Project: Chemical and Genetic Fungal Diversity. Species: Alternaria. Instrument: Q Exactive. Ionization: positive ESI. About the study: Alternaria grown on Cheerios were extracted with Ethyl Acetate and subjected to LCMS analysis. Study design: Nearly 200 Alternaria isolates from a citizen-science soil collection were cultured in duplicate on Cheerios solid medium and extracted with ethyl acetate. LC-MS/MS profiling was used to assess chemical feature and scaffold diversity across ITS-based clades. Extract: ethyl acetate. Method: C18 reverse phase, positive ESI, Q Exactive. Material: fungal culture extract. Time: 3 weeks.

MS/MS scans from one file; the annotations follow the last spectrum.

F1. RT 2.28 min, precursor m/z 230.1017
{"peaks": [[57.0701, 17, "C4H9+ (loss of C6H7NO5)"], [67.0542, 16, "C5H7+ (loss of C5H9NO5)"], [70.0651, 16, "C4H8N+ (loss of C6H8O5)"], [81.0699, 16, "C6H9+ (loss of C4H7NO5)"], [86.0964, 21, "C5H12N+ (loss of C5H4O5)"], [95.0853, 15, "C7H11+ (loss of C3H5NO5)"], [104.9921, 21], [109.1009, 20, "C8H13+ (loss of C2H3NO5)"], [128.0703, 34, "C6H10NO2+ (loss of C4H6O3)"], [141.0908, 100, "C8H13O2+ (loss of C2H3NO3)"], [151.0731, 17], [152.0704, 32, "C8H10NO2+ (loss of C2H6O3)"], [156.1017, 14, "C8H14NO2+ (loss of C2H2O3)"], [165.0907, 14], [169.9942, 31], [170.0801, 17, "C8H12NO3+ (loss of C2H4O2)"], [170.1172, 84], [184.0959, 26, "C9H14NO3+ (loss of CH2O2)"], [188.1280, 37], [194.0810, 20, "C10H12NO3+ (loss of 2 H2O)"], [212.0914, 39, "C10H14NO4+ (loss of H2O)"], [212.1256, 17]]}
F2. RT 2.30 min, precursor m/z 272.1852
{"peaks": [[57.0700, 1], [58.0653, 79, "C3H8N+"], [59.0686, 2], [67.0542, 1], [69.0699, 1], [81.0697, 6, "C6H9+ (loss of C8H17NO4)"], [84.0807, 5, "C5H10N+ (loss of C9H16O4)"], [95.0855, 2], [101.0344, 6], [115.0387, 4, "C5H7O3+ (loss of C9H19NO)"], [123.1166, 22, "C9H15+ (loss of C5H11NO4)"], [124.1200, 1], [133.0492, 2], [140.1431, 8, "C9H18N+ (loss of C5H8O4)"], [169.0968, 8], [187.1074, 1], [197.0920, 1], [272.1850, 100, "C14H26NO4+ precursor"]]}
F3. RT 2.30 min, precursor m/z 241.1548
{"peaks": [[82.0650, 72, "C5H8N+ (loss of C7H13NO3)"], [86.0963, 35, "C5H12N+ (loss of C7H9NO3)"], [100.0756, 28, "C5H10NO+ (loss of C7H11NO2)"], [121.0647, 25, "C8H9O+ (loss of C4H12N2O2)"], [122.0598, 19, "C7H8NO+ (loss of C5H13NO2)"], [135.0811, 15, "C9H11O+ (loss of C3H10N2O2)"], [136.0753, 25, "C8H10NO+ (loss of C4H11NO2)"], [137.0596, 31, "C8H9O2+ (loss of C4H12N2O)"], [154.0848, 18], [163.0752, 17, "C10H11O2+ (loss of C2H10N2O)"], [177.0901, 20, "C11H13O2+ (loss of CH8N2O)"], [177.9791, 22], [181.0849, 27, "C10H13O3+ (loss of C2H8N2)"], [182.0801, 39, "C9H12NO3+ (loss of C3H9N)"], [182.1167, 18, "C10H16NO2+ (loss of C2H5NO)"], [195.1492, 100, "C11H19N2O+ (loss of CH2O2)"], [198.1122, 29, "C10H16NO3+ (loss of C2H5N)"], [199.1156, 89], [200.1167, 18], [205.0858, 15], [223.1446, 76, "C12H19N2O2+ (loss of H2O)"], [241.1588, 45]]}
F4. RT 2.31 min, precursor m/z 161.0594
{"peaks": [[55.0181, 5, "C3H3O+ (loss of C7H6O)"], [56.9649, 3], [69.0699, 3], [79.0541, 8, "C6H7+ (loss of C4H2O2)"], [84.9595, 6], [91.0540, 6, "C7H7+ (loss of C3H2O2)"], [103.0540, 4, "C8H7+ (loss of C2H2O2)"], [105.0697, 79, "C8H9+ (loss of C2O2)"], [106.0730, 5], [115.0540, 10, "C9H7+ (loss of CH2O2)"], [117.0696, 5, "C9H9+ (loss of CO2)"], [119.0489, 12, "C8H7O+ (loss of C2H2O)"], [119.0852, 3], [120.0807, 4], [130.0278, 4], [133.0646, 69, "C9H9O+ (loss of CO)"], [134.0681, 5], [137.9867, 5], [138.0339, 18], [138.9854, 3], [139.0332, 9], [161.0596, 100, "C10H9O2+ precursor"]]}
F5. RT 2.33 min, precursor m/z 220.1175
{"peaks": [[83.0490, 8, "C5H7O+ (loss of C4H11NO4)"], [97.0646, 2], [105.0696, 1], [120.0805, 4], [125.0595, 18, "C7H9O2+ (loss of C2H9NO3)"], [133.0645, 1], [139.0724, 5], [143.0700, 100, "C7H11O3+ (loss of C2H7NO2)"], [144.0733, 4], [146.0595, 1], [149.0592, 1], [151.0725, 6], [161.0598, 1], [161.0852, 2], [167.0702, 1], [174.0546, 3], [179.0698, 2], [183.0988, 1], [185.0805, 7, "C9H13O4+ (loss of H2O + NH3)"], [202.0481, 1], [202.0614, 2], [203.0910, 16, "C9H15O5+ (loss of NH3)"]]}
F6. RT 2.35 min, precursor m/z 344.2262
{"peaks": [[72.0807, 8], [86.0960, 3], [87.0439, 5, "C4H7O2+"], [89.0595, 100, "C4H9O2+ from *CCOCCO"], [128.1068, 2], [130.0862, 3], [133.0857, 62, "C6H13O3+ from *CCOCCOCCO"], [169.0969, 2], [171.0101, 18], [177.1121, 16, "C8H17O4+ from *CCOCCOCCOCCO"], [189.0208, 9], [198.1122, 7], [239.1484, 2], [265.1551, 2], [275.0209, 24], [275.0703, 2], [280.1285, 6], [281.1386, 2], [298.1789, 2], [303.0145, 5], [303.0854, 10], [327.2006, 36, "C14H31O8+ (loss of NH3)"]]}
F7. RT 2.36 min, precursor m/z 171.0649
{"peaks": [[69.0698, 6, "C5H9+ (loss of C3H2O4)"], [72.0443, 23], [79.0541, 6, "C6H7+ (loss of C2H4O4)"], [83.0490, 6, "C5H7O+ (loss of C3H4O3)"], [83.0854, 10, "C6H11+ (loss of C2O4)"], [89.0708, 45], [97.0074, 7], [97.0647, 16, "C6H9O+ (loss of C2H2O3)"], [107.0853, 6], [107.9502, 6], [111.0439, 24, "C6H7O2+ (loss of C2H4O2)"], [112.0519, 11], [125.0595, 100, "C7H9O2+ (loss of CH2O2)"], [125.0958, 6], [125.9608, 11], [130.0077, 7], [130.9662, 14], [148.0182, 19], [148.9767, 47], [153.0544, 18, "C8H9O3+ (loss of H2O)"], [153.0907, 8], [171.0651, 40, "C8H11O4+ precursor"]]}
F8. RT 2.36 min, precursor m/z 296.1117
{"peaks": [[67.0543, 4, "C5H7+"], [71.0854, 5, "C5H11+"], [81.0698, 7, "C6H9+"], [95.0854, 6, "C7H11+"], [120.0805, 11, "C8H10N+ (loss of C6H8O6)"], [121.0285, 8, "C7H5O2+ (loss of C7H13NO4)"], [142.0474, 7], [150.0911, 32, "C9H12NO+ (loss of C5H6O5)"], [173.0544, 8], [176.1068, 15, "C11H14NO+ (loss of C3H4O5)"], [186.0914, 11, "C12H12NO+ (loss of C2H6O5)"], [204.1014, 14, "C12H14NO2+ (loss of C2H4O4)"], [205.0807, 17], [214.0859, 5, "C13H12NO2+ (loss of CH6O4)"], [232.0964, 61, "C13H14NO3+ (loss of CH2O2 + H2O)"], [232.9279, 6], [233.0997, 4], [235.0912, 6], [237.1068, 25], [250.1070, 100, "C13H16NO4+ (loss of CH2O2)"], [251.1094, 7], [278.1014, 9, "C14H16NO5+ (loss of H2O)"]]}

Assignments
F1 (230.1017): The ion is C10H16NO5+.
F2 (272.1852): Ion C14H26NO4+, likely [M+H]+ of C14H25NO4; structure open. Class: Fatty Acyls.
Structure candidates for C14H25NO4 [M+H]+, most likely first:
- COC(=O)CCC(=O)OC1CC(C)(C)NC(C)(C)C1: 0.25
- CC1(C)CC(OC(=O)CCCC(=O)O)CC(C)(C)N1: 0.23
- CC(CC(=O)OC1CC(C)(C)NC(C)(C)C1)C(=O)O: 0.04
- none of these: 0.48
F3 (241.1548): Ion C12H21N2O3+, likely [M+H]+ of C12H20N2O3; structure open. Class: Carboxylic acids and derivatives.
F4 (161.0594): The ion is C10H9O2+.
F5 (220.1175): Ion C9H18NO5+, likely [M+NH4]+ of C9H14O5; structure open.
F6 (344.2262): Best structure, with high confidence: heptaethylene glycol, OCCOCCOCCOCCOCCOCCOCCO (C14H30O8, [M+NH4]+). Class: Organooxygen compounds.
Structure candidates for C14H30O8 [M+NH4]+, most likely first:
- heptaethylene glycol, OCCOCCOCCOCCOCCOCCOCCO: 0.91
- none of these: 0.09
F7 (171.0649): Ion C8H11O4+, likely [M+H]+ of C8H10O4; structure open.
Structure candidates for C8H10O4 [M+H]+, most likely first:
- Penicillic acid, C=C(C)C(=O)C(=CC(=O)O)OC: 0.15
- 5-hydroxy-4-methoxy-5-prop-1-en-2-ylfuran-2-one, C=C(C)C1(O)OC(=O)C=C1OC: 0.06
- none of these: 0.79
F8 (296.1117): Ion C14H18NO6+, likely [M+H]+ of C14H17NO6; structure open.
